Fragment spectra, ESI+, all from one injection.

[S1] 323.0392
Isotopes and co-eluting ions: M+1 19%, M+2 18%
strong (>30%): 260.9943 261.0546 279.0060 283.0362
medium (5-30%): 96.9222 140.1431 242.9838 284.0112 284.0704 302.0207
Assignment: No confident match or formula. tR 513 s. Energy setting: 30.

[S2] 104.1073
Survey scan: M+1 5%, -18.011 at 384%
strong (>30%): 60.0814 [C3H10N+ protonated trimethylamine] 104.1073 [C5H14NO+ precursor]
weak (<5%): 58.0658 [C3H8N+ dimethyliminium] 59.0736
Assignment: Best structure, with high confidence: Choline, C[N+](C)(C)CCO (C5H14NO, [M]+). Likely class: Organonitrogen compounds. (p = 0.93). tR 513 s. Energy setting: 30.
Candidates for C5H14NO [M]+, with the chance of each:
0.93 Choline, C[N+](C)(C)CCO
0.07 not listed

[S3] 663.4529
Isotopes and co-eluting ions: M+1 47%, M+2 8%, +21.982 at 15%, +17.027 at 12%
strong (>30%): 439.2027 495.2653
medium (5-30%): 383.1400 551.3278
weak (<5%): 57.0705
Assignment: No confident match or formula. tR 513 s. Energy setting: 30.

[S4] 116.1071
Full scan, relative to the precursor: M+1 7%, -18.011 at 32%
strong (>30%): 98.0968 [C6H12N+ (loss of H2O)] 116.1072 [C6H14NO+ precursor]
medium (5-30%): 70.0657 [C4H8N+ (loss of C2H6O)]
weak (<5%): 72.0814 81.0704
Assignment: Composition C6H14NO+; not identified further. (p = 1.00). tR 513 s. Energy setting: 30.

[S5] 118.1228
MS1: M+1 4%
strong (>30%): 100.1124 [C6H14N+ (loss of H2O)] 118.1228 [C6H16NO+ precursor]
medium (5-30%): 72.0814 [C4H10N+ (loss of C2H6O)] 74.0970 [C4H12N+ (loss of C2H4O)]
weak (<5%): 58.0657 [C3H8N+ (loss of C3H8O)] 59.0736 86.0969 [C5H12N+ (loss of CH4O)] 91.0544 95.0497 101.1203
Assignment: Best structure, with high confidence: N,N-Diethylethanolamine, CCN(CC)CCO (C6H15NO, [M+H]+). Likely class: Organonitrogen compounds. (p = 0.97). tR 514 s. Energy setting: 30.
Candidates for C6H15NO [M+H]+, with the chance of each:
0.97 N,N-Diethylethanolamine, CCN(CC)CCO
0.03 not listed

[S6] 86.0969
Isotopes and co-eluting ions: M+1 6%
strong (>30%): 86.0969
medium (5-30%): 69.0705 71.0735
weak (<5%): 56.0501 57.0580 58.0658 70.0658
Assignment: Unassigned. tR 514 s. Energy setting: 30.

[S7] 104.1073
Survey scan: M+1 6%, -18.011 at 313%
strong (>30%): 104.1074 [C5H14NO+ precursor]
medium (5-30%): 60.0815 [C3H10N+ protonated trimethylamine]
weak (<5%): 58.0658 [C3H8N+ dimethyliminium] 59.0736
Assignment: Best structure, with high confidence: Choline, C[N+](C)(C)CCO (C5H14NO, [M]+). Likely class: Organonitrogen compounds. (p = 0.93). tR 516 s. Energy setting: 30.
Candidates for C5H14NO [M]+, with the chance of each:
0.93 Choline, C[N+](C)(C)CCO
0.07 not listed

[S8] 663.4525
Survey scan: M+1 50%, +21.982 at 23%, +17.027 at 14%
strong (>30%): 439.2029 [C26H32O4P+] 495.2654 [C30H40O4P+ (loss of C12H24)]
medium (5-30%): 383.1401 [C22H24O4P+] 551.3279 [C34H48O4P+ (loss of C8H16)]
weak (<5%): 57.0705 607.3906 [C38H56O4P+ (loss of C4H8)]
Assignment: Putatively Tris(2,4-di-tert-butylphenyl)phosphate (C42H63O4P, [M+H]+): P(=O)(Oc1ccc(C(C)(C)C)cc1C(C)(C)C)(Oc1ccc(C(C)(C)C)cc1C(C)(C)C)Oc1ccc(C(C)(C)C)cc1C(C)(C)C. Belongs to Organic phosphoric acids and derivatives. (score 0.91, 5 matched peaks). tR 517 s. Energy setting: 30.

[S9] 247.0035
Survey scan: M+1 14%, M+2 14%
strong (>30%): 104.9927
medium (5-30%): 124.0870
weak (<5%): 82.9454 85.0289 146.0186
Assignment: Unknown. tR 517 s. Energy setting: 30.

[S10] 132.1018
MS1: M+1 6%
strong (>30%): 86.0969 [C5H12N+ (loss of CH2O2)]
medium (5-30%): 69.0703 [C5H9+ (loss of CH5NO2)] 132.1020 [C6H14NO2+ precursor]
weak (<5%): 53.9853 86.0085 92.0477 106.8937 121.1197
Assignment: Likely formula C6H13NO2 ([M+H]+, ion C6H14NO2+). Likely class: Carboxylic acids and derivatives. (p = 0.95). tR 518 s. Energy setting: 30.
Candidates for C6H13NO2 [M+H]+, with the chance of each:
0.33 Leucine, CC(C)CC(N)C(=O)O
0.10 Isoleucine, CCC(C)C(N)C(=O)O
0.08 Norleucine, CCCCC(N)C(=O)O
0.49 not listed

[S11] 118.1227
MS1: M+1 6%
strong (>30%): 100.1124 [C6H14N+ (loss of H2O)] 118.1228 [C6H16NO+ precursor]
medium (5-30%): 59.0737 72.0814 [C4H10N+ (loss of C2H6O)] 74.0970 [C4H12N+ (loss of C2H4O)] 86.0969 [C5H12N+ (loss of CH4O)]
weak (<5%): 52.9635 58.0658 [C3H8N+ (loss of C3H8O)] 64.8967 70.0655
Assignment: Best structure, with high confidence: N,N-Diethylethanolamine, CCN(CC)CCO (C6H15NO, [M+H]+). Likely class: Organonitrogen compounds. (p = 0.97). tR 518 s. Energy setting: 30.
Candidates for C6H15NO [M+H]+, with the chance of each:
0.97 N,N-Diethylethanolamine, CCN(CC)CCO
0.03 not listed

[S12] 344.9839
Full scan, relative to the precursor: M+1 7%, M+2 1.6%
strong (>30%): 104.9927
medium (5-30%): 262.9812 [C5H4N4O7P+ (loss of C2H3NaO2)]
weak (<5%): 146.0186 180.9782 198.9889 222.0045
Assignment: Formula C7H7N4O9P ([M+Na]+), rings plus double bonds: 7. No structure assigned. tR 518 s. Energy setting: 30.

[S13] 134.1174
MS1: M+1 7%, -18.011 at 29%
strong (>30%): 86.0969 [C5H12N+ (loss of CH4O2)] 134.1175 [C6H16NO2+ precursor]
medium (5-30%): 116.1071 [C6H14NO+ (loss of H2O)]
weak (<5%): 58.0658 72.0813 90.0917 117.1150
Assignment: Composition C6H16NO2+; not identified further. Likely class: Organonitrogen compounds. (p = 1.00). tR 518 s. Energy setting: 30.

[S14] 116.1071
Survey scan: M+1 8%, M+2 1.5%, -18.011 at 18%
strong (>30%): 98.0968 [C6H12N+ (loss of H2O)] 116.1072 [C6H14NO+ precursor]
medium (5-30%): 70.0657 [C4H8N+ (loss of C2H6O)] 72.0814 [C4H10N+ (loss of C2H4O)]
weak (<5%): 56.0501 58.0658 69.0705 72.0450 81.0705 101.0838
Assignment: Composition C6H14NO+; not identified further. (p = 1.00). tR 519 s. Energy setting: 30.

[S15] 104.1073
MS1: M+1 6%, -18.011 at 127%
strong (>30%): 104.1073 [C5H14NO+ precursor]
medium (5-30%): 60.0814 [C3H10N+ protonated trimethylamine]
weak (<5%): 58.0658 [C3H8N+ dimethyliminium] 59.0736
Assignment: Best structure, with high confidence: Choline, C[N+](C)(C)CCO (C5H14NO, [M]+). Likely class: Organonitrogen compounds. (p = 0.93). tR 520 s. Energy setting: 30.
Candidates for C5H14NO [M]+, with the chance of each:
0.93 Choline, C[N+](C)(C)CCO
0.07 not listed

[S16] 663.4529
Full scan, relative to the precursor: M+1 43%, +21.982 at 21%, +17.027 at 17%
strong (>30%): 439.2028 [C26H32O4P+] 495.2654 [C30H40O4P+ (loss of C12H24)]
medium (5-30%): 383.1400 [C22H24O4P+] 551.3279 [C34H48O4P+ (loss of C8H16)]
weak (<5%): 57.0705 607.3900 [C38H56O4P+ (loss of C4H8)]
Assignment: C42H63O4P, seen as [M+H]+. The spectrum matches Tris(2,4-di-tert-butylphenyl)phosphate, CC(C)(C)c1ccc(OP(=O)(Oc2ccc(C(C)(C)C)cc2C(C)(C)C)Oc2ccc(C(C)(C)C)cc2C(C)(C)C)c(C(C)(C)C)c1 (MSI level 2). Class: Organic phosphoric acids and derivatives. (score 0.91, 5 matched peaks). tR 521 s. Energy setting: 30.

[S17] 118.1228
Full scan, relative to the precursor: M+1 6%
strong (>30%): 100.1125 [C6H14N+ (loss of H2O)] 118.1228 [C6H16NO+ precursor]
medium (5-30%): 58.0658 [C3H8N+ (loss of C3H8O)] 72.0814 [C4H10N+ (loss of C2H6O)] 74.0970 [C4H12N+ (loss of C2H4O)] 76.0762 [C3H10NO+ (loss of C3H6)] 86.0969 [C5H12N+ (loss of CH4O)]
weak (<5%): 59.0736 90.0918 101.1203
Assignment: Best structure, with high confidence: N,N-Diethylethanolamine, CCN(CC)CCO (C6H15NO, [M+H]+). Likely class: Organonitrogen compounds. (p = 0.96). tR 522 s. Energy setting: 30.
Candidates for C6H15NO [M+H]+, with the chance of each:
0.96 N,N-Diethylethanolamine, CCN(CC)CCO
0.04 not listed

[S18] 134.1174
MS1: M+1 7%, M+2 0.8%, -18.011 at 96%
strong (>30%): 86.0969 [C5H12N+ (loss of CH4O2)] 134.1175 [C6H16NO2+ precursor]
medium (5-30%): 116.1072 [C6H14NO+ (loss of H2O)]
weak (<5%): 72.0813 90.0917 117.1149
Assignment: Composition C6H16NO2+; not identified further. Likely class: Organonitrogen compounds. (p = 1.00). tR 522 s. Energy setting: 30.

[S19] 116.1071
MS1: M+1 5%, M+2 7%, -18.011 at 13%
strong (>30%): 116.1072 [C6H14NO+ precursor]
medium (5-30%): 70.0657 [C4H8N+ (loss of C2H6O)] 72.0814 [C4H10N+ (loss of C2H4O)] 98.0968 [C6H12N+ (loss of H2O)]
weak (<5%): 56.0502 71.0736 81.0704 100.0760 101.0839
Assignment: Composition C6H14NO+; not identified further. (p = 1.00). tR 523 s. Energy setting: 30.

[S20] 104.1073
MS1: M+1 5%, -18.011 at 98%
strong (>30%): 104.1074 [C5H14NO+ precursor]
medium (5-30%): 60.0815 [C3H10N+ protonated trimethylamine]
weak (<5%): 58.0658 [C3H8N+ dimethyliminium] 59.0736
Assignment: Best structure, with high confidence: Choline, C[N+](C)(C)CCO (C5H14NO, [M]+). Likely class: Organonitrogen compounds. (p = 0.93). tR 524 s. Energy setting: 30.
Candidates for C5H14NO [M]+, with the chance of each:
0.93 Choline, C[N+](C)(C)CCO
0.07 not listed

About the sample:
Organism or sample type: Mus musculus
MS platform: Thermo Q Exactive HF-X Orbitrap
Material: Liver
Extract: acetonitrile/methanol/water 4/4/2
Genotype: wild type
Method: HILIC positive mode
Treatment: fed (control)
Run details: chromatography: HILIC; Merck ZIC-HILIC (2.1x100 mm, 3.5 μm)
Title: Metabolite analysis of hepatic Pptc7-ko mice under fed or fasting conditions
